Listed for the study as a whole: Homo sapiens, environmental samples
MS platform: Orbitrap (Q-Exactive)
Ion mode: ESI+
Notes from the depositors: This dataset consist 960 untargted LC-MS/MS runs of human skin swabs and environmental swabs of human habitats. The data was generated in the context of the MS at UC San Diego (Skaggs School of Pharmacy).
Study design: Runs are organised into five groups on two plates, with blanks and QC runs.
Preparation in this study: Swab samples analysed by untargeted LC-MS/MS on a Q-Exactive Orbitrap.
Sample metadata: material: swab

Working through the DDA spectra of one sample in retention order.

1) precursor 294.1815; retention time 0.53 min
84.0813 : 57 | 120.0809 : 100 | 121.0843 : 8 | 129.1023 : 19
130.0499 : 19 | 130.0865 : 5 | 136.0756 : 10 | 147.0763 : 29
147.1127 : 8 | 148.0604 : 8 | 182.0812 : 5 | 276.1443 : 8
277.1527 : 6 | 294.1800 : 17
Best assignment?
Likely formula C15H23N3O3 ([M+H]+, ion C15H24N3O3+). Estimated probability 0.95.
Chance of each structure for C15H23N3O3 [M+H]+: Lysylphenylalanine, NCCCCC(N)C(=O)NC(Cc1ccccc1)C(=O)O, p=47%; phenylalanyllysine, NCCCCC(NC(=O)C(N)Cc1ccccc1)C(=O)O, p=11%; other, p=42%
Peaks: 84.0813 C5H10N+; 120.0809 C8H10N+; 129.1023 C6H13N2O+; 130.0499 C5H8NO3+; 130.0865 C6H12NO2+; 136.0756 C8H10NO+; 147.0763 C5H11N2O3+; 147.1127 C6H15N2O2+; 182.0812 C9H12NO3+; 294.1800 C15H24N3O3+ precursor

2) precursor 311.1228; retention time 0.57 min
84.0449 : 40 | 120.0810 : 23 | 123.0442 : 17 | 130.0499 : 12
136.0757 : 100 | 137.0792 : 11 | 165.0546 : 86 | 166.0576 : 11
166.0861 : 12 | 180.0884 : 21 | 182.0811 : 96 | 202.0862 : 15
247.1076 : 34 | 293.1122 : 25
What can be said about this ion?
Neutral formula C14H18N2O6 ([M+H]+); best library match alpha-Glutamyl-Tyrosine, SMILES NC(CCC(=O)O)C(=O)NC(Cc1ccc(O)cc1)C(=O)O.
Peaks: 84.0449 C4H6NO+; 120.0810 C8H10N+ phenylalanine immonium; 123.0442 C7H7O2+; 130.0499 C5H8NO3+ (piece *C(=O)C(N)CCC(=O)O); 136.0757 C8H10NO+ tyrosine immonium; 165.0546 C9H9O3+ (piece *C(Cc1ccc(O)cc1)C(=O)O); 166.0861 C9H12NO2+; 180.0884 C9H12N2O2+•; 182.0811 C9H12NO3+ (piece *NC(Cc1ccc(O)cc1)C(=O)O); 202.0862 C12H12NO2+; 247.1076 C13H15N2O3+; 293.1122 C14H17N2O5+

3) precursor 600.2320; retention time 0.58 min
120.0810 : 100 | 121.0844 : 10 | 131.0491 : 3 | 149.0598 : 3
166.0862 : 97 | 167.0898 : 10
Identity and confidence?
No confident match or formula.

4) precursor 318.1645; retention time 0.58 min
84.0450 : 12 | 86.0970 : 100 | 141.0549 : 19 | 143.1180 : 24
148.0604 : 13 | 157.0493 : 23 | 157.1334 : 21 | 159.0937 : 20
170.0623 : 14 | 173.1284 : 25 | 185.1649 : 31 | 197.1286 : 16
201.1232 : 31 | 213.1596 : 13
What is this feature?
Likely formula C13H23N3O6 ([M+H]+, ion C13H24N3O6+). Estimated probability 0.99.
Peaks: 84.0450 C4H6NO+; 86.0970 C5H12N+; 141.0549 C7H9O3+; 143.1180 C7H15N2O+; 148.0604 C5H10NO4+; 157.0493 C7H9O4+; 157.1334 C8H17N2O+; 173.1284 C8H17N2O2+; 185.1649 C10H21N2O+; 197.1286 C10H17N2O2+; 201.1232 C9H17N2O3+; 213.1596 C11H21N2O2+

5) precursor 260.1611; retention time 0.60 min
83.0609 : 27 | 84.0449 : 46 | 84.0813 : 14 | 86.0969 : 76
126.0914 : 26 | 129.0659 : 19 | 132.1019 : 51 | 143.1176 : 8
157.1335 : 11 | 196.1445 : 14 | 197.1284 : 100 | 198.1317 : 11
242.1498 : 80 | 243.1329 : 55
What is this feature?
Likely formula C11H21N3O4 ([M+H]+, ion C11H22N3O4+). Class: Carboxylic acids and derivatives. Estimated probability 0.98.
Chance of each structure for C11H21N3O4 [M+H]+: Gln-Ile, CCC(C)C(NC(=O)C(N)CCC(N)=O)C(=O)O, p=10%; Gln-Leu, CC(C)CC(NC(=O)C(N)CCC(N)=O)C(=O)O, p=6%; other, p=84%
Peaks: 83.0609 C4H7N2+; 84.0449 C4H6NO+; 84.0813 C5H10N+; 86.0969 C5H12N+; 126.0914 C7H12NO+; 129.0659 C5H9N2O2+; 132.1019 C6H14NO2+; 143.1176 C7H15N2O+; 157.1335 C8H17N2O+; 196.1445 C10H18N3O+; 197.1284 C10H17N2O2+; 242.1498 C11H20N3O3+; 243.1329 C11H19N2O4+

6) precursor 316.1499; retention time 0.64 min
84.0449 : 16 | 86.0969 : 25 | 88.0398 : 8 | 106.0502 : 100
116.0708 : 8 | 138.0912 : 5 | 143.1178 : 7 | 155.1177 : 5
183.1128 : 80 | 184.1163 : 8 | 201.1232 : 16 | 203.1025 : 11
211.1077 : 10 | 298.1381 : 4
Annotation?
Ion formula C13H22N3O6+; adduct and structure open. Estimated probability 0.93.
Peaks: 84.0449 C4H6NO+; 86.0969 C5H12N+; 88.0398 C3H6NO2+; 106.0502 C3H8NO3+; 116.0708 C5H10NO2+; 138.0912 C8H12NO+; 143.1178 C7H15N2O+; 155.1177 C8H15N2O+; 183.1128 C9H15N2O2+; 201.1232 C9H17N2O3+; 203.1025 C8H15N2O4+; 211.1077 C10H15N2O3+

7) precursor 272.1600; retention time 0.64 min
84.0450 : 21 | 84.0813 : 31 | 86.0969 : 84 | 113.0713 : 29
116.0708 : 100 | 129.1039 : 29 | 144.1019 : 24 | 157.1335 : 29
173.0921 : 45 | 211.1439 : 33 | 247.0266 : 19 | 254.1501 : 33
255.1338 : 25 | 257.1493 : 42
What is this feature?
Ion formula C12H22N3O4+; adduct and structure open. Estimated probability 1.00.
Peaks: 84.0450 C4H6NO+; 84.0813 C5H10N+; 86.0969 C5H12N+; 113.0713 C5H9N2O+; 116.0708 C5H10NO2+; 144.1019 C7H14NO2+; 157.1335 C8H17N2O+; 173.0921 C7H13N2O3+; 211.1439 C11H19N2O2+; 254.1501 C12H20N3O3+; 255.1338 C12H19N2O4+

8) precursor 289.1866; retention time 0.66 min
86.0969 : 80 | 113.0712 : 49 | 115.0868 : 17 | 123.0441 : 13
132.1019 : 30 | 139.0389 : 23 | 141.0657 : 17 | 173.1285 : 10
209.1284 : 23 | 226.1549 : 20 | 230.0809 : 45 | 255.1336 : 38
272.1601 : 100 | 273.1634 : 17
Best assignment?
Ion formula probably C12H25N4O4+. Estimated probability 0.51.
Peaks: 86.0969 C5H12N+; 113.0712 C5H9N2O+; 115.0868 C5H11N2O+; 123.0441 C7H7O2+; 132.1019 C6H14NO2+; 139.0389 C7H7O3+; 141.0657 C6H9N2O2+; 173.1285 C8H17N2O2+; 209.1284 C11H17N2O2+; 226.1549 C11H20N3O2+; 272.1601 C12H22N3O4+

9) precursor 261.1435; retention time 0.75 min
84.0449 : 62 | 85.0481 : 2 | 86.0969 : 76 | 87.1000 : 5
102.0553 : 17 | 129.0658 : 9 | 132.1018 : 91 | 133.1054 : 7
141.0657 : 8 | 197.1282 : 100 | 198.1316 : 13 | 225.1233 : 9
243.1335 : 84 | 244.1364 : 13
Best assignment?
Likely formula C11H20N2O5 ([M+H]+, ion C11H21N2O5+). Estimated probability 0.98.
Chance of each structure for C11H20N2O5 [M+H]+: glutamylisoleucine, CCC(C)C(NC(=O)C(N)CCC(=O)O)C(=O)O, p=43%; Glu-Leu, CC(C)CC(NC(=O)C(N)CCC(=O)O)C(=O)O, p=3%; gamma-Glu-Ile, CCC(C)C(NC(=O)CCC(N)C(=O)O)C(=O)O, p=3%; other, p=51%
Peaks: 84.0449 C4H6NO+; 86.0969 C5H12N+; 102.0553 C4H8NO2+; 129.0658 C5H9N2O2+; 132.1018 C6H14NO2+; 141.0657 C6H9N2O2+; 197.1282 C10H17N2O2+; 225.1233 C11H17N2O3+; 243.1335 C11H19N2O4+

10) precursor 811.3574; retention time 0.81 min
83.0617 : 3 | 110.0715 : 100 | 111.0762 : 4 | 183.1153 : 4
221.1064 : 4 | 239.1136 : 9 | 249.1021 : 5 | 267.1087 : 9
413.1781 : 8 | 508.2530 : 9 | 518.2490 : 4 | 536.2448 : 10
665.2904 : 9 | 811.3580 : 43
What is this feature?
No confident match or formula.

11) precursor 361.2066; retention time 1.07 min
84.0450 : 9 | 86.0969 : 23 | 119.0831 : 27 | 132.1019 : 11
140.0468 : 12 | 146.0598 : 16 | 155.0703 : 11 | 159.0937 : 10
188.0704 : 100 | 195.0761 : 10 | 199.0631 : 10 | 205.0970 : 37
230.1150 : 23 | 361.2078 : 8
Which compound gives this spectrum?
Likely formula C15H28N4O6 ([M+H]+, ion C15H29N4O6+). Estimated probability 0.93.
Peaks: 84.0450 C4H6NO+; 86.0969 C5H12N+; 132.1019 C6H14NO2+; 140.0468 C7H8O3+•; 146.0598 C9H8NO+; 155.0703 C8H11O3+; 188.0704 C11H10NO2+; 195.0761 C9H11N2O3+; 199.0631 C12H9NO2+•; 361.2078 C15H29N4O6+ precursor

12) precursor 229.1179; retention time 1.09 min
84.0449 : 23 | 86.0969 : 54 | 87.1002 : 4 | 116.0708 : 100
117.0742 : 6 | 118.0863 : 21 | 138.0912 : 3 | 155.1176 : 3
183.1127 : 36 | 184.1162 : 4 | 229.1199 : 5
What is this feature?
Likely formula C10H16N2O4 ([M+H]+, ion C10H17N2O4+). Class: Carboxylic acids and derivatives. Estimated probability 0.88.
Chance of each structure for C10H16N2O4 [M+H]+: Pyroglutamylvaline, CC(C)C(NC(=O)C1CCC(=O)N1)C(=O)O, p=24%; Hydroxyprolyl-Proline, O=C(O)C1CCCN1C(=O)C1CC(O)CN1, p=3%; CC(C)C(N)C(=O)N1C(=O)CCC1C(=O)O, p=3%; other, p=70%
Peaks: 84.0449 C4H6NO+; 86.0969 C5H12N+; 116.0708 C5H10NO2+; 118.0863 C5H12NO2+; 183.1127 C9H15N2O2+; 229.1199 C10H17N2O4+ precursor

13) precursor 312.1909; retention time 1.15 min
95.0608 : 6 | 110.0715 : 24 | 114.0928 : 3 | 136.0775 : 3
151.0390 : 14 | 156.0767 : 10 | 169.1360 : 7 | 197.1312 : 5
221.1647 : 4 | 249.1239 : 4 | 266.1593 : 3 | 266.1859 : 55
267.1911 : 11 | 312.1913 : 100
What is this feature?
Likely formula C15H25N3O4 ([M+H]+, ion C15H26N3O4+). Class: Carboxylic acids and derivatives. Estimated probability 0.92.
Chance of each structure for C15H25N3O4 [M+H]+: O=C(CCCCCCCCO)NC(Cc1cnc[nH]1)C(=O)O (in silico), p=9%; CCCCCC1OC(O)CC1n1cnc(CC(N)C(=O)O)c1, p=9%; CC(O)CCCCCCC(=O)NC(Cc1cnc[nH]1)C(=O)O (in silico), p=3%; other, p=79%
Peaks: 95.0608 C5H7N2+; 110.0715 C5H8N3+; 151.0390 C8H7O3+; 156.0767 C6H10N3O2+; 221.1647 C13H21N2O+; 249.1239 C13H17N2O3+; 266.1859 C14H24N3O2+; 312.1913 C15H26N3O4+ precursor

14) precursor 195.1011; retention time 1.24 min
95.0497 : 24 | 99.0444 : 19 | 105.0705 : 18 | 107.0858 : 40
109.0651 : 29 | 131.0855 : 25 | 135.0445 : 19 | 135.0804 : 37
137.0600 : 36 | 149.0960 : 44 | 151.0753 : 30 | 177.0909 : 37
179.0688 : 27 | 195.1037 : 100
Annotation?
Unassigned.

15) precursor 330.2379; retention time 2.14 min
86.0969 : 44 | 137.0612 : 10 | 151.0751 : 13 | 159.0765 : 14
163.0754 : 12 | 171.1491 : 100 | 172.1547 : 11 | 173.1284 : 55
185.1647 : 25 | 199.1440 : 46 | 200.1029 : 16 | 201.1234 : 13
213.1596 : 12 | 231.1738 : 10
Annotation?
Likely formula C16H31N3O4 ([M+H]+, ion C16H32N3O4+). Estimated probability 0.93.
Peaks: 86.0969 C5H12N+; 151.0751 C9H11O2+; 159.0765 C6H11N2O3+; 163.0754 C10H11O2+; 171.1491 C9H19N2O+; 173.1284 C8H17N2O2+; 185.1647 C10H21N2O+; 199.1440 C10H19N2O2+; 200.1029 C8H14N3O3+; 201.1234 C9H17N2O3+; 213.1596 C11H21N2O2+; 231.1738 C14H21N3+•

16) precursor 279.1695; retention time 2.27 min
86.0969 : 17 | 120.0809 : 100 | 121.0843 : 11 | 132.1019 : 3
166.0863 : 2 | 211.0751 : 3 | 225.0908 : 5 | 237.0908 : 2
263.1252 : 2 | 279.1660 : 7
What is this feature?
C15H22N2O3, seen as [M+H]+. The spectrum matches H-Phe-Leu-OH, CC(C)CC(NC(=O)C(N)Cc1ccccc1)C(=O)O (MSI level 2). Alternative with the same formula: Phenylalanylisoleucine (CCC(C)C(NC(=O)C(N)Cc1ccccc1)C(=O)O).
Peaks: 86.0969 C5H12N+; 120.0809 C8H10N+; 132.1019 C6H14NO2+

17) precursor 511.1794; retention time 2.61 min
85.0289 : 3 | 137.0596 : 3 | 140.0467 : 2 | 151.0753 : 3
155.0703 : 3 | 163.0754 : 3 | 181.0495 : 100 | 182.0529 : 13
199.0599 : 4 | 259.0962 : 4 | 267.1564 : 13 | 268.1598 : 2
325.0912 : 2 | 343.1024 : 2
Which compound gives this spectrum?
Ion formula C24H31O12+; adduct and structure open. Estimated probability 0.96.
Peaks: 181.0495 C9H9O4+; 199.0599 C9H11O5+; 259.0962 C15H15O4+

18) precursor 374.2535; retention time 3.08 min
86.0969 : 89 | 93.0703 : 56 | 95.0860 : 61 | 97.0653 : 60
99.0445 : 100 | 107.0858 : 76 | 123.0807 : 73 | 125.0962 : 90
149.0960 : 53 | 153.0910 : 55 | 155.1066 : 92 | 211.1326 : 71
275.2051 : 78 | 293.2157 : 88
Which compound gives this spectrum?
Ion formula C19H36NO6+; adduct and structure open. Estimated probability 0.93.
Peaks: 93.0703 C7H9+; 95.0860 C7H11+; 97.0653 C6H9O+; 99.0445 C5H7O2+; 107.0858 C8H11+; 149.0960 C10H13O+; 153.0910 C9H13O2+; 155.1066 C9H15O2+; 211.1326 C12H19O3+

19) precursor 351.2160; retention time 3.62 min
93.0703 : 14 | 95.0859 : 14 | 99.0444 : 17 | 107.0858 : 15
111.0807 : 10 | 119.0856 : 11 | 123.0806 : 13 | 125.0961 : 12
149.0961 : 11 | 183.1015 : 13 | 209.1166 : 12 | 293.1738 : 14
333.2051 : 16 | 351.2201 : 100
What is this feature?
No annotation.

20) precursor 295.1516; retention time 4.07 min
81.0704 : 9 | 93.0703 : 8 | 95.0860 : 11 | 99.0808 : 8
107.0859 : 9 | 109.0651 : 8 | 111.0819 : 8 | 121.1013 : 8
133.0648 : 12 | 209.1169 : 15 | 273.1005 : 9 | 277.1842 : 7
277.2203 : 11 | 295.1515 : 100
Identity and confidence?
Ion formula C14H24NaO5+; adduct and structure open. Another ion of the same compound would help confirm this. Estimated probability 0.92.
Peaks: 81.0704 C6H9+; 93.0703 C7H9+; 95.0860 C7H11+; 99.0808 C6H11O+; 107.0859 C8H11+; 109.0651 C7H9O+; 121.1013 C9H13+; 133.0648 C9H9O+; 209.1169 C12H17O3+; 295.1515 C14H24NaO5+ precursor

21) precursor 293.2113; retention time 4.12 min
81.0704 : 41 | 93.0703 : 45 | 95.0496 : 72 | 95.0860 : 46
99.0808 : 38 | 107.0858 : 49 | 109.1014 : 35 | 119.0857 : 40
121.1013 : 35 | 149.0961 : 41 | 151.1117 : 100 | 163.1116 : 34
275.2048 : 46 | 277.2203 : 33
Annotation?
Unassigned.

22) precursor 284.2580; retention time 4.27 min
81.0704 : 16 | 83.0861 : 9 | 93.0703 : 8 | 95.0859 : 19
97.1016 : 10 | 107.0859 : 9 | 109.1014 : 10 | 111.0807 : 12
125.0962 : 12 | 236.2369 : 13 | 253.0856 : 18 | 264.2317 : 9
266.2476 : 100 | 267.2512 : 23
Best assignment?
Ion formula C17H34NO2+; adduct and structure open. Estimated probability 0.95.
Peaks: 81.0704 C6H9+; 83.0861 C6H11+; 93.0703 C7H9+; 95.0859 C7H11+; 97.1016 C7H13+; 107.0859 C8H11+; 109.1014 C8H13+; 111.0807 C7H11O+; 236.2369 C16H30N+; 266.2476 C17H32NO+

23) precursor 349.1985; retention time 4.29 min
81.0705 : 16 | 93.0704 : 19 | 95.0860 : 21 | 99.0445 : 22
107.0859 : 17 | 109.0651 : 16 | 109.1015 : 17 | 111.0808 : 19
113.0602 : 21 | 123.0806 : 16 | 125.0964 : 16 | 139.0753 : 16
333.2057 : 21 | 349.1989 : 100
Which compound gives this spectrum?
Ion formula C20H29O5+; adduct and structure open. Estimated probability 0.99.
Peaks: 81.0705 C6H9+; 93.0704 C7H9+; 95.0860 C7H11+; 99.0445 C5H7O2+; 107.0859 C8H11+; 109.0651 C7H9O+; 109.1015 C8H13+; 111.0808 C7H11O+; 113.0602 C6H9O2+; 139.0753 C8H11O2+; 349.1989 C20H29O5+ precursor

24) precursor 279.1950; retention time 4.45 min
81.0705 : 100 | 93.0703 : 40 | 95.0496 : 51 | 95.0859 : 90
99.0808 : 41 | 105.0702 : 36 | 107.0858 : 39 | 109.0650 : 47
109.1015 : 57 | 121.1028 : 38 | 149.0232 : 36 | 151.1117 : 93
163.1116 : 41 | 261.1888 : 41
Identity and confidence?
Not annotated.

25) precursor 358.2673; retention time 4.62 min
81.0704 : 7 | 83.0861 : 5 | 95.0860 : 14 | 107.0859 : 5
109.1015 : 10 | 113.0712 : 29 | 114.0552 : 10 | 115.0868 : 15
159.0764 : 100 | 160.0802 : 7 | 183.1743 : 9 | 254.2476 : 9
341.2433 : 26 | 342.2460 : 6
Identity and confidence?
C18H35N3O4, seen as [M+H]+. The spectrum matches Citrulline-C12:0, CCCCCCCCCCCC(=O)NC(CCCNC(N)=O)C(=O)O (MSI level 2). Chain isomers are possible.
Peaks: 81.0704 C6H9+; 83.0861 C6H11+; 95.0860 C7H11+; 107.0859 C8H11+; 109.1015 C8H13+; 113.0712 C5H9N2O+; 114.0552 C5H8NO2+; 115.0868 C5H11N2O+; 159.0764 C6H11N2O3+; 183.1743 C12H23O+; 254.2476 C16H32NO+; 341.2433 C18H33N2O4+

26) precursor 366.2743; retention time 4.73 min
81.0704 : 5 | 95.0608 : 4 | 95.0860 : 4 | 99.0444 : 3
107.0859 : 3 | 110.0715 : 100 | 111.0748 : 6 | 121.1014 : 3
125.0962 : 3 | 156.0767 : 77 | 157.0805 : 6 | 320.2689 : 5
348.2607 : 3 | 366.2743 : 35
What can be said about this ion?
Ion formula probably C20H36N3O3+. Estimated probability 0.68.
Peaks: 81.0704 C6H9+; 95.0860 C7H11+; 110.0715 C5H8N3+; 156.0767 C6H10N3O2+; 320.2689 C19H34N3O+; 366.2743 C20H36N3O3+ precursor

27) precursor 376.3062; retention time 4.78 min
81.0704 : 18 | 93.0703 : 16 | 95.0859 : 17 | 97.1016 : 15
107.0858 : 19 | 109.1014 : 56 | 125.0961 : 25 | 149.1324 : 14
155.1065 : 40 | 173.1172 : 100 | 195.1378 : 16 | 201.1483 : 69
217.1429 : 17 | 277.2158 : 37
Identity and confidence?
Likely formula C20H38O5 ([M+NH4]+, ion C20H42NO5+). Estimated probability 0.91.
Peaks: 81.0704 C6H9+; 93.0703 C7H9+; 95.0859 C7H11+; 97.1016 C7H13+; 107.0858 C8H11+; 109.1014 C8H13+; 149.1324 C11H17+; 155.1065 C9H15O2+; 173.1172 C9H17O3+; 195.1378 C12H19O2+; 201.1483 C11H21O3+; 217.1429 C11H21O4+; 277.2158 C18H29O2+

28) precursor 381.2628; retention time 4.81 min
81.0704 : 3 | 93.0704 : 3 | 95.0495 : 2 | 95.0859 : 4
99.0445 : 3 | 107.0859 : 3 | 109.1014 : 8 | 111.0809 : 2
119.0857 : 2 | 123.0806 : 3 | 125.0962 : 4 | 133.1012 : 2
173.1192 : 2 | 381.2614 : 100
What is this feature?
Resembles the [M+H-H2O]+ spectrum of FA 18:3;O2 (m/z 293.2111); the precursor differs by +C4H8O2. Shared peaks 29, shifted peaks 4. Ion formula C22H37O5+. The formula is firmer than the structure.
Peaks: 81.0704 C6H9+; 93.0704 C7H9+; 95.0495 C6H7O+; 95.0859 C7H11+; 107.0859 C8H11+; 109.1014 C8H13+; 111.0809 C7H11O+; 119.0857 C9H11+; 133.1012 C10H13+; 381.2614 C22H37O5+ precursor

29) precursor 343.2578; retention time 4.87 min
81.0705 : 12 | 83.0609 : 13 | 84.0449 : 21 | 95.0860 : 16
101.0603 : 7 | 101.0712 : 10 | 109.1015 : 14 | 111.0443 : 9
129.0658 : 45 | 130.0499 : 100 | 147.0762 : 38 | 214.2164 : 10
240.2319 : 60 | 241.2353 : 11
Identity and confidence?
Likely formula C18H34N2O4 ([M+H]+, ion C18H35N2O4+). Estimated probability 0.75.
Peaks: 81.0705 C6H9+; 83.0609 C4H7N2+; 84.0449 C4H6NO+; 95.0860 C7H11+; 101.0603 C5H9O2+; 101.0712 C4H9N2O+; 109.1015 C8H13+; 111.0443 C6H7O2+; 129.0658 C5H9N2O2+; 130.0499 C5H8NO3+; 147.0762 C5H11N2O3+; 214.2164 C13H28NO+; 240.2319 C15H30NO+

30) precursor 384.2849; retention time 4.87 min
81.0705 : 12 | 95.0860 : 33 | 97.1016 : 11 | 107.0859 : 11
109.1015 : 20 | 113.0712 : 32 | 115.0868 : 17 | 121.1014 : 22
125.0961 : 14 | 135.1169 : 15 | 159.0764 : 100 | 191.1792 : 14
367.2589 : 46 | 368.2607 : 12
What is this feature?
C20H37N3O4, seen as [M+H]+: FA 14:1 amide of citrulline. The chain is known only by its carbons and double bonds.
Peaks: 81.0705 C6H9+; 95.0860 C7H11+; 97.1016 C7H13+; 107.0859 C8H11+; 109.1015 C8H13+; 113.0712 C5H9N2O+; 115.0868 C5H11N2O+; 121.1014 C9H13+; 135.1169 C10H15+; 159.0764 C6H11N2O3+; 191.1792 C14H23+; 367.2589 C20H35N2O4+

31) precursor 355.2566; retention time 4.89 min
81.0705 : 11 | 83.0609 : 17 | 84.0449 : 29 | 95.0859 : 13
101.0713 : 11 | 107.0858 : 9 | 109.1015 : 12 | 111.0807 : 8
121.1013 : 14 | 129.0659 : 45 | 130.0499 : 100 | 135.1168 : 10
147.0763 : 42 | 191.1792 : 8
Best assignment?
Likely formula C19H34N2O4 ([M+H]+, ion C19H35N2O4+). Estimated probability 0.95.
Peaks: 81.0705 C6H9+; 83.0609 C4H7N2+; 84.0449 C4H6NO+; 95.0859 C7H11+; 101.0713 C4H9N2O+; 107.0858 C8H11+; 109.1015 C8H13+; 111.0807 C7H11O+; 121.1013 C9H13+; 129.0659 C5H9N2O2+; 130.0499 C5H8NO3+; 135.1168 C10H15+; 147.0763 C5H11N2O3+; 191.1792 C14H23+

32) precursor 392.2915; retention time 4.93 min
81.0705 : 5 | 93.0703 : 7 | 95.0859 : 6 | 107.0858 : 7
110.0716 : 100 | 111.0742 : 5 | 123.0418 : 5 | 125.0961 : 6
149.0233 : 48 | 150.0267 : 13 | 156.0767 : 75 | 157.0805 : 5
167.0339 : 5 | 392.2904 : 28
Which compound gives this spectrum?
Ion formula probably C22H38N3O3+. Estimated probability 0.77.
Peaks: 81.0705 C6H9+; 93.0703 C7H9+; 95.0859 C7H11+; 107.0858 C8H11+; 110.0716 C5H8N3+; 149.0233 C8H5O3+; 156.0767 C6H10N3O2+; 392.2904 C22H38N3O3+ precursor

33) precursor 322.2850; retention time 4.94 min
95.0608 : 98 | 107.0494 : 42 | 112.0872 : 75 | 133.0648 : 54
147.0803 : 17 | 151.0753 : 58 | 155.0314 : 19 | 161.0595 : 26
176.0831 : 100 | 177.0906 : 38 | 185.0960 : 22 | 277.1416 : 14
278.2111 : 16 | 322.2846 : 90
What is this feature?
Level 2: C19H35N3O | [M+H]+ | CCCCCCCCCCCCCC(=O)NCCc1c[nH]cn1 Chain isomers are possible.
Peaks: 95.0608 C5H7N2+; 107.0494 C7H7O+; 112.0872 C5H10N3+; 133.0648 C9H9O+; 147.0803 C10H11O+; 322.2846 C19H36N3O+ precursor
